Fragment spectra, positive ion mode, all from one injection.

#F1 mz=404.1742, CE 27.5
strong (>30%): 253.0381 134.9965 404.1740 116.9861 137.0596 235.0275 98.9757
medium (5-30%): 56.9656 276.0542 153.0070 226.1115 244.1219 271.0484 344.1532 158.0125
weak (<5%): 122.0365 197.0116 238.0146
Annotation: Not annotated.

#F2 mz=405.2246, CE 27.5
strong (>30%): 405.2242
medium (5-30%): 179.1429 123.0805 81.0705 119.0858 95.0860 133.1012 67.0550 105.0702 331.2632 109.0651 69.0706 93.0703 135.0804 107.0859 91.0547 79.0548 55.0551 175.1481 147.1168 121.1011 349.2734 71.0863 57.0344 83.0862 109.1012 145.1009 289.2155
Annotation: Formula C21H34O6 ([M+Na]+), rings plus double bonds: 5. No structure assigned.
Peak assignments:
- 405.2242 C21H34NaO6+ (precursor)
- 179.1429 C12H19O+
- 175.1481 C13H19+
- 147.1168 C11H15+
- 145.1009 C11H13+
- 135.0804 C9H11O+
- 133.1012 C10H13+
- 123.0805 C8H11O+
- 121.1011 C9H13+
- 119.0858 C9H11+
- 109.1012 C8H13+
- 109.0651 C7H9O+
- 107.0859 C8H11+
- 105.0702 C8H9+
- 95.0860 C7H11+
- 93.0703 C7H9+
- 91.0547 C7H7+
- 83.0862 C6H11+
- 81.0705 C6H9+
- 79.0548 C6H7+
- 71.0863 C5H11+
- 69.0706 C5H9+
- 67.0550 C5H7+
- 57.0344 C3H5O+
- 55.0551 C4H7+

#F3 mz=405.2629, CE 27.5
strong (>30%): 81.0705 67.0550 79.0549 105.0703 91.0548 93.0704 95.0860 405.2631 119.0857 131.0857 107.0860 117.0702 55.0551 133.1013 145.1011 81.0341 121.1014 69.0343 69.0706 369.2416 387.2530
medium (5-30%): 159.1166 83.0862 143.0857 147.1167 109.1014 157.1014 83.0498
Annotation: Ion formula C24H37O5+; adduct and structure open. Confidence 0.99.
Peak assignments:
- 405.2631 C24H37O5+ (precursor)
- 387.2530 C24H35O4+
- 159.1166 C12H15+
- 157.1014 C12H13+
- 147.1167 C11H15+
- 145.1011 C11H13+
- 143.0857 C11H11+
- 133.1013 C10H13+
- 131.0857 C10H11+
- 121.1014 C9H13+
- 119.0857 C9H11+
- 117.0702 C9H9+
- 109.1014 C8H13+
- 107.0860 C8H11+
- 105.0703 C8H9+
- 95.0860 C7H11+
- 93.0704 C7H9+
- 91.0548 C7H7+
- 83.0862 C6H11+
- 83.0498 C5H7O+
- 81.0705 C6H9+
- 81.0341 C5H5O+
- 79.0549 C6H7+
- 69.0706 C5H9+
- 69.0343 C4H5O+
- 67.0550 C5H7+
- 55.0551 C4H7+

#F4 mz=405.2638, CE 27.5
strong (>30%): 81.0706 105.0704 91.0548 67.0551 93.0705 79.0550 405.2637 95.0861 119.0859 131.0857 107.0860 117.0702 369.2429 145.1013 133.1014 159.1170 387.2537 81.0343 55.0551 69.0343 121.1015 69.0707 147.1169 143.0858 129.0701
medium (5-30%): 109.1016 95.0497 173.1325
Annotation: Ion formula C24H37O5+; adduct and structure open. Confidence 0.99.
Peak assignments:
- 405.2637 C24H37O5+ (precursor)
- 387.2537 C24H35O4+
- 369.2429 C24H33O3+
- 173.1325 C13H17+
- 159.1170 C12H15+
- 147.1169 C11H15+
- 145.1013 C11H13+
- 143.0858 C11H11+
- 133.1014 C10H13+
- 131.0857 C10H11+
- 129.0701 C10H9+
- 121.1015 C9H13+
- 119.0859 C9H11+
- 117.0702 C9H9+
- 109.1016 C8H13+
- 107.0860 C8H11+
- 105.0704 C8H9+
- 95.0861 C7H11+
- 95.0497 C6H7O+
- 93.0705 C7H9+
- 91.0548 C7H7+
- 81.0706 C6H9+
- 81.0343 C5H5O+
- 79.0550 C6H7+
- 69.0707 C5H9+
- 69.0343 C4H5O+
- 67.0551 C5H7+
- 55.0551 C4H7+

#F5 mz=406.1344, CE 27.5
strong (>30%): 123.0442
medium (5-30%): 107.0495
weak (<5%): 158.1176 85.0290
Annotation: C16H24NO11+ fits the precursor and fragments; [M+NH4]+ of C16H20O11. Structure not assigned.
Peak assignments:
- 123.0442 C7H7O2+
- 107.0495 C7H7O+

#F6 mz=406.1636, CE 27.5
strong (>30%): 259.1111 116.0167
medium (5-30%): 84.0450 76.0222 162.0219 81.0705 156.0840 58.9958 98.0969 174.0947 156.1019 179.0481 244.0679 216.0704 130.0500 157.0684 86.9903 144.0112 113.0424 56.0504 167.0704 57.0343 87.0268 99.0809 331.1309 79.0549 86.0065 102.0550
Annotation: Ion C16H28N3O7S+, likely [M+H]+ of C16H27N3O7S; structure open. Class: Carboxylic acids and derivatives. Confidence 0.93.
Peak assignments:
- 259.1111 C11H19N2O3S+
- 174.0947 C8H16NOS+
- 167.0704 C9H11O3+
- 162.0219 C5H8NO3S+
- 157.0684 C8H13OS+
- 156.1019 C8H14NO2+
- 156.0840 C8H14NS+
- 144.0112 C5H6NO2S+
- 130.0500 C5H8NO3+
- 116.0167 C4H6NOS+
- 113.0424 C6H9S+
- 102.0550 C4H8NO2+
- 99.0809 C6H11O+
- 98.0969 C6H12N+
- 87.0268 C4H7S+
- 86.9903 C3H3OS+
- 86.0065 C3H4NS+
- 84.0450 C4H6NO+
- 81.0705 C6H9+
- 79.0549 C6H7+
- 76.0222 C2H6NS+
- 58.9958 C2H3S+
- 57.0343 C3H5O+
- 56.0504 C3H6N+
Structure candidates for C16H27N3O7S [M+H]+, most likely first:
- CCCC(CC=O)SCC(NC(=O)CCC(N)C(=O)O)C(=O)NCC(=O)O (30%)
- something else (70%)

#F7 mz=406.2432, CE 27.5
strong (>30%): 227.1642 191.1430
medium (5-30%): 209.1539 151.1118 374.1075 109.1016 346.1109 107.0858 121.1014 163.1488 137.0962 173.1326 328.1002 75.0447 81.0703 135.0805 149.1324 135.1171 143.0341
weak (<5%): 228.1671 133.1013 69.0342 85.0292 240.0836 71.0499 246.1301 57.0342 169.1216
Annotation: Ion C19H36NO8+, likely [M+NH4]+ of C19H32O8; structure open. Confidence 0.94.
Peak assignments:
- 227.1642 C13H23O3+
- 209.1539 C13H21O2+
- 191.1430 C13H19O+
- 173.1326 C13H17+
- 163.1488 C12H19+
- 151.1118 C10H15O+
- 149.1324 C11H17+
- 143.0341 C6H7O4+
- 137.0962 C9H13O+
- 135.1171 C10H15+
- 135.0805 C9H11O+
- 133.1013 C10H13+
- 121.1014 C9H13+
- 109.1016 C8H13+
- 107.0858 C8H11+
- 85.0292 C4H5O2+
- 81.0703 C6H9+
- 75.0447 C3H7O2+
- 71.0499 C4H7O+
- 69.0342 C4H5O+

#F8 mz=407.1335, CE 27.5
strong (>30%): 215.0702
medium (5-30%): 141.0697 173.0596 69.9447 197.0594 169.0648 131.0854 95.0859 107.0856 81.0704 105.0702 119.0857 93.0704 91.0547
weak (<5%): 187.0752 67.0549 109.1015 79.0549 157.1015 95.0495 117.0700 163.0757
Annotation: Ion C20H23O9+, likely [M+H]+ of C20H22O9; structure open. Confidence 0.97.
Peak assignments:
- 215.0702 C13H11O3+
- 197.0594 C13H9O2+
- 187.0752 C12H11O2+
- 173.0596 C11H9O2+
- 169.0648 C12H9O+
- 157.1015 C12H13+
- 141.0697 C11H9+
- 131.0854 C10H11+
- 119.0857 C9H11+
- 109.1015 C8H13+
- 107.0856 C8H11+
- 105.0702 C8H9+
- 95.0859 C7H11+
- 93.0704 C7H9+
- 91.0547 C7H7+
- 81.0704 C6H9+
- 79.0549 C6H7+
- 67.0549 C5H7+
Structure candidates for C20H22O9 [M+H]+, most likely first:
- CC(=O)c1ccc(C=CC(=O)OC2CC(O)(C(=O)O)CC(O)C2O)cc1C(C)=O (in silico) (18%)
- E-Astringin, OCC1OC(Oc2cc(O)cc(C=Cc3ccc(O)c(O)c3)c2)C(O)C(O)C1O (6%)
- something else (76%)

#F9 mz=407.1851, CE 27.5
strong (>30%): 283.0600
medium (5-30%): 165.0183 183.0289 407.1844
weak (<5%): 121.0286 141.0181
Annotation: Ion C25H27O5+, likely [M+H]+ of C25H26O5; structure open. Confidence 0.76.
Peak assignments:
- 407.1844 C25H27O5+ (precursor)
- 283.0600 C16H11O5+
- 183.0289 C8H7O5+
- 165.0183 C8H5O4+

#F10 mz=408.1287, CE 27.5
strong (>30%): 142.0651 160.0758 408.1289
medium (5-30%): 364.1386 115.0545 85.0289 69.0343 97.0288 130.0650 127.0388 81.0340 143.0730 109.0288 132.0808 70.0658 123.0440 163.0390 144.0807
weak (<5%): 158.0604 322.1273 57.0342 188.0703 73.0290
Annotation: Ion formula C19H22NO9+; adduct and structure open. Confidence 0.95.
Peak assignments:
- 408.1289 C19H22NO9+ (precursor)
- 364.1386 C18H22NO7+
- 163.0390 C9H7O3+
- 160.0758 C10H10NO+
- 158.0604 C10H8NO+
- 144.0807 C10H10N+
- 142.0651 C10H8N+
- 132.0808 C9H10N+
- 130.0650 C9H8N+
- 127.0388 C6H7O3+
- 123.0440 C7H7O2+
- 115.0545 C9H7+
- 109.0288 C6H5O2+
- 97.0288 C5H5O2+
- 85.0289 C4H5O2+
- 81.0340 C5H5O+
- 70.0658 C4H8N+
- 69.0343 C4H5O+
- 57.0342 C3H5O+

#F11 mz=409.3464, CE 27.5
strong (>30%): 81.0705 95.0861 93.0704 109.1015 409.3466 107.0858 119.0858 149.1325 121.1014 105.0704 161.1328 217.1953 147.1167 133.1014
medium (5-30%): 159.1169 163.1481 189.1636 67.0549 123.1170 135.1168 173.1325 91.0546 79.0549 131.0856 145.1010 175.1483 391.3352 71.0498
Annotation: Ion formula C29H45O+; adduct and structure open. Confidence 1.00.
Peak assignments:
- 409.3466 C29H45O+ (precursor)
- 217.1953 C16H25+
- 189.1636 C14H21+
- 175.1483 C13H19+
- 173.1325 C13H17+
- 163.1481 C12H19+
- 161.1328 C12H17+
- 159.1169 C12H15+
- 149.1325 C11H17+
- 147.1167 C11H15+
- 145.1010 C11H13+
- 135.1168 C10H15+
- 133.1014 C10H13+
- 131.0856 C10H11+
- 123.1170 C9H15+
- 121.1014 C9H13+
- 119.0858 C9H11+
- 109.1015 C8H13+
- 107.0858 C8H11+
- 105.0704 C8H9+
- 95.0861 C7H11+
- 93.0704 C7H9+
- 91.0546 C7H7+
- 81.0705 C6H9+
- 79.0549 C6H7+
- 71.0498 C4H7O+
- 67.0549 C5H7+

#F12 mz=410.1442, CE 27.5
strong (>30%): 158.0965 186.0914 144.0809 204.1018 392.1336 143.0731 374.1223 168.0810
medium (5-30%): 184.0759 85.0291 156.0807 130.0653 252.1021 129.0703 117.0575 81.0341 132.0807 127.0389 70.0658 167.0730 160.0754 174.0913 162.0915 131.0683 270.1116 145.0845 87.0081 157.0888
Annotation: Ion C19H24NO9+, likely [M+H]+ of C19H23NO9; structure open. Confidence 0.99.
Peak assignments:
- 392.1336 C19H22NO8+
- 252.1021 C16H14NO2+
- 204.1018 C12H14NO2+
- 186.0914 C12H12NO+
- 184.0759 C12H10NO+
- 174.0913 C11H12NO+
- 168.0810 C12H10N+
- 162.0915 C10H12NO+
- 160.0754 C10H10NO+
- 158.0965 C11H12N+
- 156.0807 C11H10N+
- 144.0809 C10H10N+
- 143.0731 C10H9N+•
- 132.0807 C9H10N+
- 130.0653 C9H8N+
- 129.0703 C10H9+
- 127.0389 C6H7O3+
- 117.0575 C8H7N+•
- 87.0081 C3H3O3+
- 85.0291 C4H5O2+
- 81.0341 C5H5O+
- 70.0658 C4H8N+

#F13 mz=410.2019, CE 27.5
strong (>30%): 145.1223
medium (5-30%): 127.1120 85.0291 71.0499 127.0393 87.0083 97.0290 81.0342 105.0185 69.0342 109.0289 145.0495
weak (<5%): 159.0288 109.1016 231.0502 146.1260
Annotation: Ion C17H32NO10+, likely [M+NH4]+ of C17H28O10; structure open. Class: Saccharolipids. Confidence 0.99.
Peak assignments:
- 159.0288 C6H7O5+
- 145.1223 C8H17O2+
- 145.0495 C6H9O4+
- 127.1120 C8H15O+
- 127.0393 C6H7O3+
- 109.1016 C8H13+
- 109.0289 C6H5O2+
- 105.0185 C3H5O4+
- 97.0290 C5H5O2+
- 87.0083 C3H3O3+
- 85.0291 C4H5O2+
- 81.0342 C5H5O+
- 71.0499 C4H7O+
- 69.0342 C4H5O+
Structure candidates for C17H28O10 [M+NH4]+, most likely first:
- CCCCCC(=O)CCOC1OC(COC(=O)CC(=O)O)C(O)C(O)C1O (in silico) (21%)
- something else (79%)

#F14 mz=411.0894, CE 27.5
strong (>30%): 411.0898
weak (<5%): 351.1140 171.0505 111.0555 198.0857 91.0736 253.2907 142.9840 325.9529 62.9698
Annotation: No confident match or formula.

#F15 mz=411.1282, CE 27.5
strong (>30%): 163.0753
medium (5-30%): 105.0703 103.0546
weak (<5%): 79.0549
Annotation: Best ion formula, uncertain: C19H23O10+. Confidence 0.58.
Peak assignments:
- 163.0753 C10H11O2+
- 105.0703 C8H9+
- 103.0546 C8H7+
- 79.0549 C6H7+

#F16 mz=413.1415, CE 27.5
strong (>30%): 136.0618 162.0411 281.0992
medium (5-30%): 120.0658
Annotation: Putatively N6-Threonylcarbamoyladenosine (C15H20N6O8, [M+H]+): CC(O)C(NC(=O)Nc1ncnc2c1ncn2C1OC(CO)C(O)C1O)C(=O)O. Compound class: Nucleosides, nucleotides, and analogues / Purine nucleosides.
Peak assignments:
- 281.0992 C10H13N6O4+ (piece *n1cnc2c(NC(=O)NC(C(=O)O)C(C)O)ncnc21)
- 162.0411 C6H4N5O+
- 136.0618 C5H6N5+ protonated adenine
- 120.0658 C4H10NO3+ (piece *NC(C(=O)O)C(C)O)

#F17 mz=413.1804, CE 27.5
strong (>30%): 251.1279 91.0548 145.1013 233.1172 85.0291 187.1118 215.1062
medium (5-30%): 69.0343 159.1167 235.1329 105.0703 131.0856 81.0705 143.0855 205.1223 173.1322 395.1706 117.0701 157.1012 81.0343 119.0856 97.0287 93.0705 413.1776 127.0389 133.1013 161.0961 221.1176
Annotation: Ion formula C20H29O9+; adduct and structure open. Confidence 0.99.
Peak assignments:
- 413.1776 C20H29O9+ (precursor)
- 395.1706 C20H27O8+
- 251.1279 C14H19O4+
- 235.1329 C14H19O3+
- 233.1172 C14H17O3+
- 221.1176 C13H17O3+
- 215.1062 C14H15O2+
- 205.1223 C13H17O2+
- 187.1118 C13H15O+
- 173.1322 C13H17+
- 161.0961 C11H13O+
- 159.1167 C12H15+
- 157.1012 C12H13+
- 145.1013 C11H13+
- 143.0855 C11H11+
- 133.1013 C10H13+
- 131.0856 C10H11+
- 127.0389 C6H7O3+
- 119.0856 C9H11+
- 117.0701 C9H9+
- 105.0703 C8H9+
- 97.0287 C5H5O2+
- 93.0705 C7H9+
- 91.0548 C7H7+
- 85.0291 C4H5O2+
- 81.0705 C6H9+
- 81.0343 C5H5O+
- 69.0343 C4H5O+

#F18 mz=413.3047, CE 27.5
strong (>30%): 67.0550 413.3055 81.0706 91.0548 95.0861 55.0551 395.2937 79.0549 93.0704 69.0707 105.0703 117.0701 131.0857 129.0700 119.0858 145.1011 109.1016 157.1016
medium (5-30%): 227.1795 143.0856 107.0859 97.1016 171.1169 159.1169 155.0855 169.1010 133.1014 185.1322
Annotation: Ion formula C27H41O3+; adduct and structure open. Confidence 1.00.
Peak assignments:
- 413.3055 C27H41O3+ (precursor)
- 227.1795 C17H23+
- 185.1322 C14H17+
- 171.1169 C13H15+
- 169.1010 C13H13+
- 159.1169 C12H15+
- 157.1016 C12H13+
- 155.0855 C12H11+
- 145.1011 C11H13+
- 143.0856 C11H11+
- 133.1014 C10H13+
- 131.0857 C10H11+
- 129.0700 C10H9+
- 119.0858 C9H11+
- 117.0701 C9H9+
- 109.1016 C8H13+
- 107.0859 C8H11+
- 105.0703 C8H9+
- 97.1016 C7H13+
- 95.0861 C7H11+
- 93.0704 C7H9+
- 91.0548 C7H7+
- 81.0706 C6H9+
- 79.0549 C6H7+
- 69.0707 C5H9+
- 67.0550 C5H7+
- 55.0551 C4H7+
Structure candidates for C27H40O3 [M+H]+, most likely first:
- Calcipotriol, C=C1C(=CC=C2CCCC3(C)C2CCC3C(C)C=CC(O)C2CC2)CC(O)CC1O (26%)
- something else (74%)

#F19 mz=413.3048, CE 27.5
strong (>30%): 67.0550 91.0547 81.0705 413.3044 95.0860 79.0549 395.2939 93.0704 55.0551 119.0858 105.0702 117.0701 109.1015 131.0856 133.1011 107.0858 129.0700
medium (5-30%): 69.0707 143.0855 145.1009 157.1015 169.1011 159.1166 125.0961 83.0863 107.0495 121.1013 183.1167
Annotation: Ion formula C27H41O3+; adduct and structure open. Class: Steroids and steroid derivatives. Confidence 1.00.
Peak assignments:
- 413.3044 C27H41O3+ (precursor)
- 395.2939 C27H39O2+
- 183.1167 C14H15+
- 169.1011 C13H13+
- 159.1166 C12H15+
- 157.1015 C12H13+
- 145.1009 C11H13+
- 143.0855 C11H11+
- 133.1011 C10H13+
- 131.0856 C10H11+
- 129.0700 C10H9+
- 125.0961 C8H13O+
- 121.1013 C9H13+
- 119.0858 C9H11+
- 117.0701 C9H9+
- 109.1015 C8H13+
- 107.0858 C8H11+
- 107.0495 C7H7O+
- 105.0702 C8H9+
- 95.0860 C7H11+
- 93.0704 C7H9+
- 91.0547 C7H7+
- 83.0863 C6H11+
- 81.0705 C6H9+
- 79.0549 C6H7+
- 69.0707 C5H9+
- 67.0550 C5H7+
- 55.0551 C4H7+
Structure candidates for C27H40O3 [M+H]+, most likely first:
- Calcipotriol, C=C1C(=CC=C2CCCC3(C)C2CCC3C(C)C=CC(O)C2CC2)CC(O)CC1O (26%)
- something else (74%)

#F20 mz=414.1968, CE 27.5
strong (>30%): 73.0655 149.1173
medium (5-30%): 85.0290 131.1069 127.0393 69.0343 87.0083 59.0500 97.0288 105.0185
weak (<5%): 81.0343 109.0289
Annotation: Ion C16H32NO11+, likely [M+NH4]+ of C16H28O11; structure open. Confidence 0.99.
Peak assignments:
- 149.1173 C7H17O3+
- 131.1069 C7H15O2+
- 127.0393 C6H7O3+
- 109.0289 C6H5O2+
- 105.0185 C3H5O4+
- 97.0288 C5H5O2+
- 87.0083 C3H3O3+
- 85.0290 C4H5O2+
- 81.0343 C5H5O+
- 73.0655 C4H9O+
- 69.0343 C4H5O+
- 59.0500 C3H7O+

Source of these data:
Organism listed for the study: Morus alba
Acquired on: Q Exactive
Project: Reference metabolome of Morus alba, several tissues, redundant spectra removed
